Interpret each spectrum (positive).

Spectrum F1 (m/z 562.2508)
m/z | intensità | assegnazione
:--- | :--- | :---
69.0343 | 40 | C4H5O+
79.0548 | 66 | C6H7+
81.0342 | 84 | C5H5O+
85.0290 | 223 | C4H5O2+
89.0735 | 41 | 
93.0704 | 396 | C7H9+
97.0290 | 147 | C5H5O2+
99.0442 | 68 | C5H7O2+
103.0396 | 45 | C4H7O3+
105.0187 | 150 | C3H5O4+
107.0859 | 307 | C8H11+
109.0288 | 571 | C6H5O2+
127.0391 | 999 | C6H7O3+
129.8284 | 53 | 
135.1170 | 472 | C10H15+
145.0498 | 276 | C6H9O4+
147.0285 | 56 | C5H7O5+
159.0289 | 138 | C6H7O5+
213.0392 | 157 | C9H9O6+
231.0495 | 320 | C9H11O7+
303.0479 | 68 | 
304.0518 | 70 | C7H14NO12+
311.3211 | 55 | 
333.6771 | 182 | 
333.7382 | 59 | 
357.0822 | 82 | C15H17O10+
ID: Ion C25H40NO13+, likely [M+NH4]+ of C25H36O13; structure open. Likely class: Prenol lipids. Confidence 0.97. RT = 6.4 min

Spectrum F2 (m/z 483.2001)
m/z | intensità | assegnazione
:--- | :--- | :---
139.0367 | 112 | C5H8NaO3+
183.1166 | 12 | 
237.0733 | 999 | C10H14NaO5+
269.1149 | 41 | C15H18NaO3+
483.1993 | 709 | precursor
ID: Ion C25H32NaO8+, likely [M+Na]+ of C25H32O8; structure open. Likely class: Prenol lipids. Confidence 0.98. RT = 6.5 min.
Possible structures for C25H32O8 [M+Na]+ (probability): C=C1C(=O)OC2C=C(C)C(O)CC=C(C)CC(OC(=O)C(=CC)COC(=O)C(=CC)CO)C12, p=0.06 | C=C1C(=O)OC2C1C(OC(=O)C(=CC)COC(=O)C(=CC)CO)CC(C)(O)C1CC=C(C)C21 (in silico), p=0.05 | none of these, p=0.89

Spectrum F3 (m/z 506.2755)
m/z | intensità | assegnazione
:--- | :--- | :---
53.0394 | 25 | 
81.0341 | 102 | C5H5O+
93.0705 | 14 | 
99.0446 | 999 | C5H7O2+
105.0703 | 19 | 
117.0550 | 513 | C5H9O3+
119.0858 | 16 | 
135.0809 | 19 | 
143.0856 | 59 | C11H11+
157.1012 | 57 | C12H13+
159.1171 | 16 | 
161.0602 | 14 | 
169.1013 | 12 | 
173.0598 | 16 | 
173.1325 | 12 | 
179.0703 | 101 | C10H11O3+
181.1012 | 29 | 
183.1171 | 426 | C14H15+
185.1331 | 30 | 
187.0759 | 22 | 
193.1010 | 30 | 
197.0810 | 211 | C10H13O4+
201.1275 | 90 | C14H17O+
211.1119 | 337 | C15H15O+
215.0916 | 59 | C10H15O5+
219.1379 | 14 | 
229.1225 | 583 | C15H17O2+
247.1332 | 166 | C15H19O3+
ID: Ion C27H40NO8+, likely [M+NH4]+ of C27H36O8; structure open. Confidence 0.98. RT = 6.5 min

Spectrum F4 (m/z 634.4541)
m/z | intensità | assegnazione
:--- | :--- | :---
57.0708 | 111 | C4H9+
71.0864 | 330 | C5H11+
85.1020 | 199 | C6H13+
87.0444 | 145 | C4H7O2+
89.0604 | 709 | C4H9O2+
109.0665 | 66 | 
121.0648 | 94 | C8H9O+
131.0712 | 97 | C6H11O3+
133.0861 | 999 | C6H13O3+
165.0915 | 157 | C10H13O2+
177.1123 | 306 | C8H17O4+
209.1180 | 83 | C12H17O3+
236.1004 | 75 | 
247.2050 | 262 | C17H27O+
273.2196 | 72 | 
291.2310 | 464 | C19H31O2+
333.6722 | 167 | 
333.7118 | 255 | 
335.2566 | 72 | 
420.8453 | 104 | 
617.4267 | 141 | C33H61O10+ (loss of NH3)
ID: Formula C33H60O10, ion [M+NH4]+. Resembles Nonoxynol-9 (CCCCCCCCCc1ccc(OCCOCCOCCOCCOCCOCCOCCOCCOCCO)cc1) but not peak for peak; possibly an isomer. Compound class: Benzenoids / Phenol ethers. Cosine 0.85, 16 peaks. RT = 6.6 min

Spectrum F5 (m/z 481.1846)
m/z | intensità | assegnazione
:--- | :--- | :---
52.9552 | 8 | 
55.9986 | 10 | 
71.0802 | 10 | 
82.9197 | 11 | 
84.0009 | 13 | 
99.0446 | 14 | 
120.9503 | 12 | 
121.0265 | 11 | 
139.0366 | 119 | C5H8NaO3+
237.0734 | 682 | C10H14NaO5+
267.0995 | 16 | 
271.0789 | 15 | 
333.7072 | 20 | 
333.7497 | 35 | 
365.1352 | 22 | 
481.1836 | 999 | precursor
ID: Ion C25H30NaO8+, likely [M+Na]+ of C25H30O8; structure open. Likely class: Prenol lipids. Confidence 0.98. RT = 7.0 min.
Possible structures for C25H30O8 [M+Na]+ (probability): C=C1C(=O)OC2C1C(OC(=O)C(=CC)COC(=O)C(=CC)CO)CC(=C)C1C(O)C=C(C)C21, p=0.13 | C=C1C(=O)OC2C1C(OC(=O)C(=CC)COC(=O)C(=CC)CO)CC1(CO1)C1CC=C(C)C21 (in silico), p=0.03 | none of these, p=0.84

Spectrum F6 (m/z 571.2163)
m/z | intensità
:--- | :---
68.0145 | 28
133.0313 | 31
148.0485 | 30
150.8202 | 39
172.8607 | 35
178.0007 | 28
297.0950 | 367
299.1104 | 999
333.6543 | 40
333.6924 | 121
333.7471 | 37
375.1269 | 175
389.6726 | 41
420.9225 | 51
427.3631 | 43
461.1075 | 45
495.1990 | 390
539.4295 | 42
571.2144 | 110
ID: Not annotated. RT = 7.0 min

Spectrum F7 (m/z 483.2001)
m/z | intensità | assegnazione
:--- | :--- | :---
121.0262 | 10 | 
139.0367 | 126 | C5H8NaO3+
237.0734 | 999 | C10H14NaO5+
251.1042 | 14 | 
269.1147 | 17 | 
465.1889 | 128 | C25H30NaO7+ (loss of H2O)
483.1994 | 311 | precursor
ID: Ion C25H32NaO8+, likely [M+Na]+ of C25H32O8; structure open. Likely class: Prenol lipids. Confidence 0.98. RT = 7.0 min.
Possible structures for C25H32O8 [M+Na]+ (probability): C=C1C(=O)OC2C=C(C)C(O)CC=C(C)CC(OC(=O)C(=CC)COC(=O)C(=CC)CO)C12, p=0.06 | C=C1C(=O)OC2C1C(OC(=O)C(=CC)COC(=O)C(=CC)CO)CC(C)(O)C1CC=C(C)C21 (in silico), p=0.05 | none of these, p=0.89

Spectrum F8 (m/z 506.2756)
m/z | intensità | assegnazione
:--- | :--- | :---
53.0395 | 32 | 
81.0342 | 105 | C5H5O+
99.0446 | 999 | C5H7O2+
105.0704 | 27 | 
117.0550 | 362 | C5H9O3+
119.0858 | 11 | 
143.0857 | 65 | C11H11+
155.0857 | 23 | 
157.1014 | 95 | C12H13+
167.0858 | 16 | 
168.0935 | 10 | 
169.1017 | 17 | 
179.0704 | 87 | C10H11O3+
181.1015 | 58 | C14H13+
183.1171 | 582 | C14H15+
185.1328 | 46 | C14H17+
187.0755 | 14 | 
193.1014 | 63 | C15H13+
197.0811 | 187 | C10H13O4+
201.0903 | 13 | 
201.1276 | 86 | C14H17O+
211.1119 | 643 | C15H15O+
215.0912 | 43 | C10H15O5+
219.1380 | 15 | 
229.1226 | 883 | C15H17O2+
247.1326 | 38 | 
ID: Ion C27H40NO8+, likely [M+NH4]+ of C27H36O8; structure open. Confidence 0.98. RT = 7.0 min

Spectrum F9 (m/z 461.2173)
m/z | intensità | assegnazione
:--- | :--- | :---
53.0395 | 42 | C4H5+
81.0342 | 119 | C5H5O+
99.0446 | 999 | C5H7O2+
105.0704 | 20 | C8H9+
117.0548 | 210 | 
143.0861 | 70 | C11H11+
155.0858 | 21 | C12H11+
157.1014 | 135 | C12H13+
173.0602 | 23 | C11H9O2+
173.1329 | 21 | C13H17+
179.0708 | 59 | 
181.1014 | 72 | C14H13+
183.1171 | 578 | C14H15+
185.1322 | 28 | C14H17+
191.0703 | 56 | C11H11O3+
193.1008 | 48 | C15H13+
197.0817 | 191 | C10H13O4+
201.1279 | 261 | C14H17O+
211.1119 | 445 | C15H15O+
215.0910 | 22 | C10H15O5+
219.1383 | 161 | C14H19O2+
229.0998 | 41 | 
229.1226 | 795 | C15H17O2+
247.1333 | 471 | C15H19O3+
327.1590 | 29 | 
333.6845 | 36 | 
345.1665 | 35 | 
363.1818 | 24 | 
ID: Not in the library, but it fragments like Eupaserrin (C=C1C(=O)OC2C=C(C)CC(O)C=C(C)CC(OC(=O)C(=CC)COC(C)=O)C12) offset by +56.0262 = +C3H4O. That gives C25H32O8 ([M+H]+). The scaffold is a hypothesis. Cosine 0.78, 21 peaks. RT = 7.1 min

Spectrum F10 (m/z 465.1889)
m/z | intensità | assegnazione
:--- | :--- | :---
139.0367 | 100 | C5H8NaO3+
166.1393 | 17 | 
183.1169 | 19 | 
237.0735 | 999 | C10H14NaO5+
303.0522 | 42 | 
303.0894 | 38 | 
349.1408 | 30 | 
365.1082 | 26 | 
383.1167 | 76 | 
401.1302 | 82 | 
465.1891 | 919 | precursor
ID: Ion formula C25H30NaO7+; adduct and structure open. This ion alone may not settle the call. Confidence 0.96. RT = 7.1 min

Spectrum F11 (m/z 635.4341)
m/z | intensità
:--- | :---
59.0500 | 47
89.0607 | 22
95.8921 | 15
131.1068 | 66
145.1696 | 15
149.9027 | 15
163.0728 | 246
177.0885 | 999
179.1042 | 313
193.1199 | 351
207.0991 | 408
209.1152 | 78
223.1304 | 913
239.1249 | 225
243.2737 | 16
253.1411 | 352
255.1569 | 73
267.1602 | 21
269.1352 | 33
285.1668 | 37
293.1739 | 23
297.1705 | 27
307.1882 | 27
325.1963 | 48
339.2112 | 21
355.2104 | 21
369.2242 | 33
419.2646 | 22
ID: Unassigned. RT = 7.4 min

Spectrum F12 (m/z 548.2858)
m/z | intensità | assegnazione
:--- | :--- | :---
53.0395 | 39 | 
81.0342 | 103 | C5H5O+
93.0706 | 12 | 
99.0446 | 999 | C5H7O2+
105.0704 | 28 | 
117.0550 | 399 | C5H9O3+
119.0860 | 13 | 
143.0857 | 81 | C11H11+
155.0858 | 13 | 
157.1014 | 84 | C12H13+
169.1012 | 24 | 
179.0705 | 97 | C10H11O3+
181.1013 | 52 | C14H13+
183.1171 | 641 | C14H15+
185.1325 | 33 | 
187.0749 | 18 | 
193.1014 | 53 | C15H13+
197.0811 | 220 | C10H13O4+
201.0916 | 17 | 
201.1274 | 67 | C14H17O+
211.1119 | 647 | C15H15O+
215.0915 | 46 | C10H15O5+
229.1225 | 958 | C15H17O2+
247.1337 | 30 | 
291.1389 | 13 | 
548.2844 | 17 | precursor
ID: Ion C29H42NO9+, likely [M+NH4]+ of C29H38O9; structure open. Likely class: Prenol lipids. Confidence 0.99. RT = 7.5 min

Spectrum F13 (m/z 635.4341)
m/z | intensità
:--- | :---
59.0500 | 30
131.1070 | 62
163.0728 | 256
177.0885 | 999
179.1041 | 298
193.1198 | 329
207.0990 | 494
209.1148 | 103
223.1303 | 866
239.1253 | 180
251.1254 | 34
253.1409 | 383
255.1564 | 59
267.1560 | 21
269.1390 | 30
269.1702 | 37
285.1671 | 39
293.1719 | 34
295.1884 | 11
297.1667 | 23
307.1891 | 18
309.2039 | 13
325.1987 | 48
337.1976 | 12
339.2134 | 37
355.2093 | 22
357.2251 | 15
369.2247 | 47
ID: No annotation. RT = 7.5 min

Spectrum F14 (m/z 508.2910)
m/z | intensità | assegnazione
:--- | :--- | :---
57.0344 | 13 | 
57.0707 | 17 | 
71.0499 | 66 | C4H7O+
71.0862 | 18 | 
81.0704 | 14 | 
83.0862 | 17 | 
85.0291 | 125 | C4H5O2+
85.1018 | 20 | 
91.0397 | 26 | 
95.0860 | 43 | C7H11+
97.0288 | 16 | 
109.1016 | 32 | 
129.0549 | 64 | C6H9O3+
134.0602 | 999 | C8H8NO+
136.0759 | 328 | C8H10NO+
162.0551 | 189 | C9H8NO2+
180.0657 | 181 | C9H10NO3+
183.1745 | 74 | C12H23O+
188.9691 | 19 | 
280.1182 | 211 | C14H18NO5+
308.1140 | 23 | 
316.2269 | 14 | 
318.2428 | 235 | C20H32NO2+ (loss of C7H10O6)
326.1233 | 27 | 
344.2222 | 275 | C21H30NO3+ (loss of C6H12O5)
359.1531 | 22 | 
362.2327 | 111 | C21H32NO4+ (loss of C6H10O4)
467.1937 | 15 | 
ID: Ion C27H42NO8+, likely [M+H]+ of C27H41NO8; structure open. Confidence 0.93. RT = 7.7 min.
Possible structures for C27H41NO8 [M+H]+ (probability): CCCCCCCCCCCC(=O)NC(=Cc1ccc(OC2OC(C)C(O)C(O)C2O)cc1)C(=O)O (in silico), p=0.19 | none of these, p=0.81

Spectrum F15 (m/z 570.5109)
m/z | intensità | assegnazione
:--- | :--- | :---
57.0708 | 41 | C4H9+
60.0452 | 615 | C2H6NO+
69.0707 | 41 | C5H9+
81.0705 | 80 | C6H9+
83.0862 | 51 | C6H11+
90.0557 | 33 | 
95.0863 | 52 | C7H11+
107.0858 | 65 | C8H11+
109.1015 | 62 | C8H13+
119.0860 | 74 | C9H11+
121.1015 | 44 | C9H13+
133.1017 | 78 | C10H13+
135.1174 | 33 | 
145.1014 | 37 | 
177.0883 | 77 | 
193.1202 | 57 | 
245.2267 | 100 | C18H29+
262.2532 | 503 | C18H32N+
263.2370 | 106 | C18H31O+
272.2584 | 127 | C16H34NO2+
280.2636 | 516 | C18H34NO+
298.2746 | 290 | C18H36NO2+
314.2686 | 48 | C18H36NO3+
316.2857 | 56 | C18H38NO3+
516.4783 | 47 | C34H62NO2+ (loss of 3 H2O)
534.4890 | 251 | C34H64NO3+ (loss of 2 H2O)
552.4992 | 999 | C34H66NO4+ (loss of H2O)
570.5096 | 101 | precursor
ID: Ion formula C34H68NO5+; adduct and structure open. Confidence 1.00. RT = 7.8 min

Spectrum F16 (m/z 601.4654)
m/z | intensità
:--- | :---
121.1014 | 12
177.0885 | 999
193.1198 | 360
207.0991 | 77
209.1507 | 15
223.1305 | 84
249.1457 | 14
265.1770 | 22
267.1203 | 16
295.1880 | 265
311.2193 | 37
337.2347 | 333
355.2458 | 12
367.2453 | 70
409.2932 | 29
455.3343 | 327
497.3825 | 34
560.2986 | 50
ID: Unassigned. RT = 7.9 min

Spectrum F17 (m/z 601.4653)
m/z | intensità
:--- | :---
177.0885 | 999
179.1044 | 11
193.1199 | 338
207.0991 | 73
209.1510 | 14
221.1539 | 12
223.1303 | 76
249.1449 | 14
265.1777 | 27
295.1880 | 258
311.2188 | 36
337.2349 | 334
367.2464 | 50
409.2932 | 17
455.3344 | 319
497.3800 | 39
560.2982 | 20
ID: Unknown. RT = 7.9 min

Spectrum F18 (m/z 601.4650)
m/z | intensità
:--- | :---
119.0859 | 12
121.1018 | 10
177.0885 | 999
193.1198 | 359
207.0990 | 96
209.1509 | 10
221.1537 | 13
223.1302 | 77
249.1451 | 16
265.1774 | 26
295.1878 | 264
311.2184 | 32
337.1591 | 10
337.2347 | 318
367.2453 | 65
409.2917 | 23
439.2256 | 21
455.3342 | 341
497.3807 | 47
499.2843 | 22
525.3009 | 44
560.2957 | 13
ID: No confident match or formula. RT = 7.9 min

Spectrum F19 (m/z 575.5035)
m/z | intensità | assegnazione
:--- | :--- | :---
55.0551 | 36 | C4H7+
57.0707 | 211 | C4H9+
67.0550 | 164 | C5H7+
69.0707 | 92 | C5H9+
71.0863 | 199 | C5H11+
79.0549 | 31 | C6H7+
81.0705 | 313 | C6H9+
83.0861 | 163 | C6H11+
85.1018 | 120 | C6H13+
93.0704 | 52 | C7H9+
95.0861 | 410 | C7H11+
97.1016 | 83 | C7H13+
107.0860 | 48 | C8H11+
109.1016 | 257 | C8H13+
121.1013 | 75 | C9H13+
123.1171 | 172 | C9H15+
133.1016 | 51 | C10H13+
135.1168 | 52 | C10H15+
137.1326 | 62 | C10H17+
149.1321 | 40 | C11H17+
151.1481 | 34 | C11H19+
161.1325 | 38 | C12H17+
163.1478 | 38 | C12H19+
239.2370 | 106 | C16H31O+
245.2263 | 62 | C18H29+
263.2372 | 154 | C18H31O+
313.2739 | 88 | C19H37O3+
575.5036 | 999 | precursor
ID: Ion formula C37H67O4+; adduct and structure open. Likely class: Glycerolipids. Confidence 1.00. RT = 8.0 min

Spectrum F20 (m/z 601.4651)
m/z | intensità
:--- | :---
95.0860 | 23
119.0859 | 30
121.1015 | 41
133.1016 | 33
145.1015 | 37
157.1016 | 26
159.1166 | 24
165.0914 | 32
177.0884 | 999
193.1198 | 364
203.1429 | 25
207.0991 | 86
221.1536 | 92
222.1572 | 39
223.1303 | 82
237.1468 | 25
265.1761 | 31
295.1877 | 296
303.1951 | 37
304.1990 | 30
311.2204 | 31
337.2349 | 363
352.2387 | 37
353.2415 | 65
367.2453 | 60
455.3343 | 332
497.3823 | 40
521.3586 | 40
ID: Unknown. RT = 8.0 min

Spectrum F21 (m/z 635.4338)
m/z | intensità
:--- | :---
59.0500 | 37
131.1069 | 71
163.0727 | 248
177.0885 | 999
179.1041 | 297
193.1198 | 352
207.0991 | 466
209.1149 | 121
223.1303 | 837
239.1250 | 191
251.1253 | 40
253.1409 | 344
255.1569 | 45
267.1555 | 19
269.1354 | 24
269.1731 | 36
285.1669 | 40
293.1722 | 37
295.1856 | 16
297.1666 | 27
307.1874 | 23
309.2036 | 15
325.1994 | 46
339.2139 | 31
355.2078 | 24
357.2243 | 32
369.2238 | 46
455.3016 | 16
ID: No confident match or formula. RT = 8.0 min

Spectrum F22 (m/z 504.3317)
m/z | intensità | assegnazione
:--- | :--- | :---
58.9994 | 44 | 
68.0137 | 55 | 
82.9154 | 52 | 
110.0606 | 168 | 
128.0710 | 169 | 
134.0571 | 61 | 
135.0806 | 115 | C9H11O+
173.0965 | 89 | C12H13O+
177.0881 | 106 | 
183.1172 | 143 | C14H15+
191.1067 | 999 | C12H15O2+
211.1121 | 57 | C15H15O+
229.1215 | 76 | C15H17O2+
240.8831 | 56 | 
309.2061 | 97 | C18H29O4+ (loss of C11H17NO2)
361.2975 | 58 | 
430.0157 | 65 | 
ID: Ion C29H46NO6+, likely [M+NH4]+ of C29H42O6; structure open. Likely class: Benzene and substituted derivatives. Confidence 0.91. RT = 8.0 min

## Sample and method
Organism: Liatris spicata
Acquired on: Orbitrap Fusion
Setting: botanical garden, adult live plants
Material: flower
Data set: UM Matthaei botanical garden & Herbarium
Tags: Plant peptides
MassIVE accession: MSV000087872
